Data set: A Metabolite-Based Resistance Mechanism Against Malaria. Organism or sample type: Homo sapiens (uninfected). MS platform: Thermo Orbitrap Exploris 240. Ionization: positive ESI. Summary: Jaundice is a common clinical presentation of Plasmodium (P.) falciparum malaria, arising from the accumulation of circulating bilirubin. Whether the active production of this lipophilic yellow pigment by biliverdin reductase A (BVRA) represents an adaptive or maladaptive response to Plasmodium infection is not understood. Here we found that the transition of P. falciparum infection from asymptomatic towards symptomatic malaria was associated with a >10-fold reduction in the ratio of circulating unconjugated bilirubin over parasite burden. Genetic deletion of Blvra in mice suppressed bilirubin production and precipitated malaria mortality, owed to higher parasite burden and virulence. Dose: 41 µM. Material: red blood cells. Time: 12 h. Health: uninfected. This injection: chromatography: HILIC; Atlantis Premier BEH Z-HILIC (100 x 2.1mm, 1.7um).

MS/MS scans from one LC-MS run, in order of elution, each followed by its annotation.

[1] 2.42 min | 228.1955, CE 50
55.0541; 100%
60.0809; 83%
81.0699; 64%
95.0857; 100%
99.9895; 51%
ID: The ion is C13H26NO2+.
Annotated peaks: 95.0857 C7H11+ | 81.0699 C6H9+ | 55.0541 C4H7+

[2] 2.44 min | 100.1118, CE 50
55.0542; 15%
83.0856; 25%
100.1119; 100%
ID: The ion is C6H14N+.
Annotated peaks: 100.1119 C6H14N+ (precursor) | 83.0856 C6H11+ | 55.0542 C4H7+

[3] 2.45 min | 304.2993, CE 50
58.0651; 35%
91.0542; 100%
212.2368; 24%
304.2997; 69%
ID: Benzododecinium, CCCCCCCCCCCC[N+](C)(C)Cc1ccccc1 or a close isomer (C21H38N, [M]+). Likely class: Benzene and substituted derivatives.
Annotated peaks: 304.2997 C21H38N+ (precursor) | 212.2368 C14H30N+ | 91.0542 C7H7+ | 58.0651 C3H8N+
Structure candidates for C21H38N [M]+, most likely first: Benzododecinium, CCCCCCCCCCCC[N+](C)(C)Cc1ccccc1: 97% | none of these: 3%

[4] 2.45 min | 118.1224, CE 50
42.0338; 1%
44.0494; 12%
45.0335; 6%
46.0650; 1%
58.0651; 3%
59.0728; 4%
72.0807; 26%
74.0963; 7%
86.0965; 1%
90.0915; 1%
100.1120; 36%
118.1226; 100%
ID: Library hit: N,N-Diethylethanolamine; C6H15NO; [M+H]+; CCN(CC)CCO. A positional isomer or stereoisomer could give the same spectrum.
Annotated peaks: 118.1226 C6H16NO+ (precursor) | 100.1120 C6H14N+ | 74.0963 C4H12N+ | 72.0807 C4H10N+ | 45.0335 C2H5O+ | 44.0494 C2H6N+

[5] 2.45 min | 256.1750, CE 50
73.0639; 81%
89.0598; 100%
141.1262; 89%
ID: The ion is C10H26NO6+. Another ion of the same compound would help confirm this.
Annotated peaks: 89.0598 C4H9O2+ | 73.0639 C4H9O+

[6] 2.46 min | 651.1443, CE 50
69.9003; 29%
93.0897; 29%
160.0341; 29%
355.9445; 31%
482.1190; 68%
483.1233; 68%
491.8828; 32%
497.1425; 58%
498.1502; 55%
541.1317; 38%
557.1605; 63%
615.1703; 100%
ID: No confident match or formula.

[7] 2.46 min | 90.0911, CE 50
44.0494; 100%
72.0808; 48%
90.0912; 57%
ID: Likely formula C4H11NO ([M+H]+, ion C4H12NO+). Likely class: Organonitrogen compounds.
Annotated peaks: 90.0912 C4H12NO+ (precursor) | 72.0808 C4H10N+ | 44.0494 C2H6N+
Structure candidates for C4H11NO [M+H]+, most likely first: 2-(ethylamino)ethanol, CCNCCO: 27% | Dimethylethanolamine, CN(C)CCO: 25% | 3-(methylamino)propan-1-ol, CNCCCO: 5% | none of these: 43%

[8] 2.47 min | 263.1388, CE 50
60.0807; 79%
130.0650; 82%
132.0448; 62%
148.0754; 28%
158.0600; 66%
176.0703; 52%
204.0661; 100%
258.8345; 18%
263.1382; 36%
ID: The ion is C14H19N2O3+.
Annotated peaks: 263.1382 C14H19N2O3+ (precursor) | 204.0661 C11H10NO3+ | 176.0703 C10H10NO2+ | 158.0600 C10H8NO+ | 148.0754 C9H10NO+ | 132.0448 C8H6NO+ | 130.0650 C9H8N+ | 60.0807 C3H10N+
Structure candidates for C14H18N2O3 [M]+, most likely first: C[N+](C)(C)C(Cc1c[nH]c2ccc(O)cc12)C(=O)[O-]: 30% | none of these: 70%

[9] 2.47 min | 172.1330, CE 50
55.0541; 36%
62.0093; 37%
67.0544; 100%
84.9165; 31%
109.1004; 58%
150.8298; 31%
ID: The ion is C9H18NO2+.
Annotated peaks: 109.1004 C8H13+ | 67.0544 C5H7+ | 55.0541 C4H7+

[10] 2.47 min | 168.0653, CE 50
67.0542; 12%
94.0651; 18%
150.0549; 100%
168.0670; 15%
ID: Likely formula C8H9NO3 ([M+H]+, ion C8H10NO3+).
Annotated peaks: 168.0670 C8H10NO3+ (precursor) | 150.0549 C8H8NO2+ | 94.0651 C6H8N+ | 67.0542 C5H7+
Structure candidates for C8H9NO3 [M+H]+, most likely first: Pyridoxal, Cc1ncc(CO)c(C=O)c1O: 15% | 4,6-dimethyl-2-oxo-1H-pyridine-3-carboxylic acid, Cc1cc(C)c(C(=O)O)c(=O)[nH]1: 13% | none of these: 72%

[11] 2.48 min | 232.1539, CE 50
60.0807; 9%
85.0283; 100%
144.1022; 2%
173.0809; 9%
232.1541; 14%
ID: Lipid: CAR 4:0 (C11H21NO4, [M+H]+). Branching and the place of the chain on the backbone are not determined.
Annotated peaks: 232.1541 C11H22NO4+ (precursor) | 173.0809 C8H13O4+ | 85.0283 C4H5O2+ | 60.0807 C3H10N+

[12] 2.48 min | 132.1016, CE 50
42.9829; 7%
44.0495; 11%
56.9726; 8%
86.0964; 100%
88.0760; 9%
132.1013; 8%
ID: Likely formula C6H13NO2 ([M+H]+, ion C6H14NO2+).
Annotated peaks: 132.1013 C6H14NO2+ (precursor) | 88.0760 C4H10NO+ | 86.0964 C5H12N+ | 44.0495 C2H6N+
Structure candidates for C6H13NO2 [M+H]+, most likely first: Leucine, CC(C)CC(N)C(=O)O: 34% | none of these: 66%

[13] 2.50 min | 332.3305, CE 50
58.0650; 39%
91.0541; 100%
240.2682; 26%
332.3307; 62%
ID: Benzyl-dimethyl-tetradecylammonium, CCCCCCCCCCCCCC[N+](C)(C)Cc1ccccc1 or a close isomer (C23H42N, [M]+).
Annotated peaks: 332.3307 C23H42N+ (precursor) | 240.2682 C16H34N+ | 91.0541 C7H7+ | 58.0650 C3H8N+
Structure candidates for C23H42N [M]+, most likely first: Benzyl-dimethyl-tetradecylammonium, CCCCCCCCCCCCCC[N+](C)(C)Cc1ccccc1: 97% | none of these: 3%

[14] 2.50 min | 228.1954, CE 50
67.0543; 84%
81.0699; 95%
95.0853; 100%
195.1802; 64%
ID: The ion is C13H26NO2+.
Annotated peaks: 95.0853 C7H11+ | 81.0699 C6H9+ | 67.0543 C5H7+

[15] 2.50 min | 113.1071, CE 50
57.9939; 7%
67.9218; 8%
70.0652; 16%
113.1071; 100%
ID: The ion is C6H13N2+.
Annotated peaks: 113.1071 C6H13N2+ (precursor) | 70.0652 C4H8N+

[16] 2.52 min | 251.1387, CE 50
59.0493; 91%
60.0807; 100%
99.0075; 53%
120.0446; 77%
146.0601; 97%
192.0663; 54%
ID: Best ion formula, uncertain: C13H19N2O3+.
Annotated peaks: 146.0601 C9H8NO+ | 120.0446 C7H6NO+ | 99.0075 C4H3O3+ | 60.0807 C3H10N+ | 59.0493 C3H7O+

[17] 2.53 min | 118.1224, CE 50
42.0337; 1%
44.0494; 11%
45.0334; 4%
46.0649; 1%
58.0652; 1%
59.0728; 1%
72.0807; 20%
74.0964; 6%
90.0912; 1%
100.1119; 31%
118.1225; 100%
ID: Level 2: N,N-Diethylethanolamine | C6H15NO | [M+H]+ | C(CO)N(CC)CC. Class: Organic nitrogen compounds / Organonitrogen compounds.
Annotated peaks: 118.1225 C6H16NO+ (precursor) | 100.1119 C6H14N+ | 74.0964 C4H12N+ | 72.0807 C4H10N+ | 45.0334 C2H5O+ | 44.0494 C2H6N+

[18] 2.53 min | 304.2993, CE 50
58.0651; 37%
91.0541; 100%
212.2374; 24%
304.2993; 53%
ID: Benzododecinium, CCCCCCCCCCCC[N+](C)(C)Cc1ccccc1 or a close isomer (C21H38N, [M]+). Likely class: Benzene and substituted derivatives.
Annotated peaks: 304.2993 C21H38N+ (precursor) | 212.2374 C14H30N+ | 91.0541 C7H7+ | 58.0651 C3H8N+
Structure candidates for C21H38N [M]+, most likely first: Benzododecinium, CCCCCCCCCCCC[N+](C)(C)Cc1ccccc1: 97% | none of these: 3%

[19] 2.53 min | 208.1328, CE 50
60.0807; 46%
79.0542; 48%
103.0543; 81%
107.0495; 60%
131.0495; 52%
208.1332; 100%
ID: The ion is C12H18NO2+.
Annotated peaks: 208.1332 C12H18NO2+ (precursor) | 131.0495 C9H7O+ | 107.0495 C7H7O+ | 103.0543 C8H7+ | 79.0542 C6H7+ | 60.0807 C3H10N+

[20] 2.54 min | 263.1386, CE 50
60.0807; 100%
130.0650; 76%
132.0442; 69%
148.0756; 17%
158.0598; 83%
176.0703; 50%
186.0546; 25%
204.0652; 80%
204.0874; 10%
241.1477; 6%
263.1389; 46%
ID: The ion is C14H19N2O3+.
Annotated peaks: 263.1389 C14H19N2O3+ (precursor) | 204.0652 C11H10NO3+ | 186.0546 C11H8NO2+ | 176.0703 C10H10NO2+ | 158.0598 C10H8NO+ | 148.0756 C9H10NO+ | 132.0442 C8H6NO+ | 130.0650 C9H8N+ | 60.0807 C3H10N+
Structure candidates for C14H18N2O3 [M]+, most likely first: C[N+](C)(C)C(Cc1c[nH]c2ccc(O)cc12)C(=O)[O-]: 30% | none of these: 70%

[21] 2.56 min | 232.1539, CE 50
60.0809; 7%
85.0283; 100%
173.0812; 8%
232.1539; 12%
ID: The ion is C11H22NO4+.
Annotated peaks: 232.1539 C11H22NO4+ (precursor) | 173.0812 C8H13O4+ | 85.0283 C4H5O2+ | 60.0809 C3H10N+

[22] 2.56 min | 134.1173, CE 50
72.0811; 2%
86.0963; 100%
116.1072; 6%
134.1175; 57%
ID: The ion is C6H16NO2+. Likely class: Organonitrogen compounds.
Annotated peaks: 134.1175 C6H16NO2+ (precursor) | 116.1072 C6H14NO+ | 86.0963 C5H12N+

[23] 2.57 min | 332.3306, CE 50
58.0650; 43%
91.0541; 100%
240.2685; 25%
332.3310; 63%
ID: Benzyl-dimethyl-tetradecylammonium, CCCCCCCCCCCCCC[N+](C)(C)Cc1ccccc1 or a close isomer (C23H42N, [M]+). Likely class: Benzene and substituted derivatives.
Annotated peaks: 332.3310 C23H42N+ (precursor) | 240.2685 C16H34N+ | 91.0541 C7H7+ | 58.0650 C3H8N+
Structure candidates for C23H42N [M]+, most likely first: Benzyl-dimethyl-tetradecylammonium, CCCCCCCCCCCCCC[N+](C)(C)Cc1ccccc1: 97% | none of these: 3%

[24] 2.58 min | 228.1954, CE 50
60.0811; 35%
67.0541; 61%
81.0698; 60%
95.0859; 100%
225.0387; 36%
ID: The ion is C13H26NO2+.
Annotated peaks: 95.0859 C7H11+ | 81.0698 C6H9+ | 67.0541 C5H7+ | 60.0811 C3H10N+

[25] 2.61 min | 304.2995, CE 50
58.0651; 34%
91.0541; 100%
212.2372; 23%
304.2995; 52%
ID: Benzododecinium, CCCCCCCCCCCC[N+](C)(C)Cc1ccccc1 or a close isomer (C21H38N, [M]+). Likely class: Benzene and substituted derivatives.
Annotated peaks: 304.2995 C21H38N+ (precursor) | 212.2372 C14H30N+ | 91.0541 C7H7+ | 58.0651 C3H8N+
Structure candidates for C21H38N [M]+, most likely first: Benzododecinium, CCCCCCCCCCCC[N+](C)(C)Cc1ccccc1: 97% | none of these: 3%
